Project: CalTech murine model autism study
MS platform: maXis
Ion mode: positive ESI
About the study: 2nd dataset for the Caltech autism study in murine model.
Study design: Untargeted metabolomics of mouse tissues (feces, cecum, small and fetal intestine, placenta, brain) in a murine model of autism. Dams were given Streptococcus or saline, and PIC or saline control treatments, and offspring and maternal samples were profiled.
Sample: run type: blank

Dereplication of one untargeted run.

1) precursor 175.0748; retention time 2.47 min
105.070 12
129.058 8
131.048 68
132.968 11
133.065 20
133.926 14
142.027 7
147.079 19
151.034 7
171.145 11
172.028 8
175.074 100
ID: The ion is C11H11O2+.
Ranked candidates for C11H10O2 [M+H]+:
2-(2H-chromen-2-yl)acetaldehyde, O=CCC1C=Cc2ccccc2O1: 0.10
2-(2H-chromen-4-yl)acetaldehyde, O=CCC1=CCOc2ccccc21: 0.06
other: 0.84
Annotated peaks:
105.070 C8H9+ (loss of C3H2O2)
131.048 C9H7O+ (loss of C2H4O)
133.065 C9H9O+ (loss of C2H2O)
147.079 C10H11O+ (loss of CO)
175.074 precursor

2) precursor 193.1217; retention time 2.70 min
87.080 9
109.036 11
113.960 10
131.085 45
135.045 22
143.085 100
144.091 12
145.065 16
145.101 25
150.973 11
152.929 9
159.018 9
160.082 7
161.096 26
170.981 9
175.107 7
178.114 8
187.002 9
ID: The ion is C12H17O2+.
Annotated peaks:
87.080 C5H11O+ (loss of C7H6O)
131.085 C10H11+ (loss of C2H6O2)
143.085 C11H11+ (loss of CH6O2)
145.065 C10H9O+ (loss of C2H8O)
145.101 C11H13+ (loss of CH4O2)
161.096 C11H13O+ (loss of CH4O)

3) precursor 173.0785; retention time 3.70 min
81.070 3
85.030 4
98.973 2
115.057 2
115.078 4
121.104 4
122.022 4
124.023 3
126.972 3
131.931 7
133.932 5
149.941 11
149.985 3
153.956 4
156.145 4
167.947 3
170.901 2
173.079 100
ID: No confident match or formula.

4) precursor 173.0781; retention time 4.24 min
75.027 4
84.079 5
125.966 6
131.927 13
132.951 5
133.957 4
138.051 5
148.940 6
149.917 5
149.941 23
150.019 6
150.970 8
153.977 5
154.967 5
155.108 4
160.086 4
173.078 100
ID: Unassigned.

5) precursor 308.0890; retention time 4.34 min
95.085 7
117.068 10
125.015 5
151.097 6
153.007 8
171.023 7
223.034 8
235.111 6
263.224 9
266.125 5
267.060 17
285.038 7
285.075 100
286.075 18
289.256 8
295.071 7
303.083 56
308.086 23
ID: No annotation.

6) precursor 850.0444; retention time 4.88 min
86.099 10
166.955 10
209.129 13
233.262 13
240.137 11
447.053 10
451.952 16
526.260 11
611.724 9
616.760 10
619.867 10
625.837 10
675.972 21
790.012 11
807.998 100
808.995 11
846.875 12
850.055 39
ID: No annotation.

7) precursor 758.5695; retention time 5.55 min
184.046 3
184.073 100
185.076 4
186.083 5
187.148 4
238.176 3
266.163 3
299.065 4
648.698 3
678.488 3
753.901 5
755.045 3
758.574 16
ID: phosphatidylcholine; PC 34:2; C42H80NO8P; [M+H]+. Only the total of carbons and double bonds is known.
Annotated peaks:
184.073 C5H15NO4P+
758.574 precursor

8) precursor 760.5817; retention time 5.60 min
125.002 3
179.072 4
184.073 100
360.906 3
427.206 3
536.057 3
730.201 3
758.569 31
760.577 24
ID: Level 3: PC 34:1 | C42H82NO8P | [M+H]+. Sum composition; the individual chains are not resolved.
Annotated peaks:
184.073 C5H15NO4P+
760.577 precursor

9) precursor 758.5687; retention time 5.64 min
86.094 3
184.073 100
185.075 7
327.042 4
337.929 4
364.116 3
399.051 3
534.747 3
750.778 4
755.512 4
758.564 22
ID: Fragments are those of a phosphatidylcholine. Mass fits PC 34:2, C42H80NO8P, as [M+H]+.
Annotated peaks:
184.073 C5H15NO4P+
758.564 precursor

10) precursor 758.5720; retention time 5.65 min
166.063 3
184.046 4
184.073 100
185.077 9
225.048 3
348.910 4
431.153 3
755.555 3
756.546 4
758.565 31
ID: Level 3: PC 34:2 | C42H80NO8P | [M+H]+. Sum composition; the individual chains are not resolved.
Annotated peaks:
184.073 C5H15NO4P+
758.565 precursor

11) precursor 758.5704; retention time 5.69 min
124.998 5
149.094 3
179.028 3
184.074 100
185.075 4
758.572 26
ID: Level 3: PC 34:2 | C42H80NO8P | [M+H]+.
Annotated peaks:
124.998 C2H6O4P+
758.572 precursor

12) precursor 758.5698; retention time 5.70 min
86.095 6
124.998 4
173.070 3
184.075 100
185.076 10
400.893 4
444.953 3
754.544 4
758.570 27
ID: Fragments are those of a phosphatidylcholine. Mass fits PC 34:2, C42H80NO8P, as [M+H]+. Sum composition; the individual chains are not resolved.
Annotated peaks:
86.095 C5H12N+
184.075 C12H10NO+
758.570 precursor
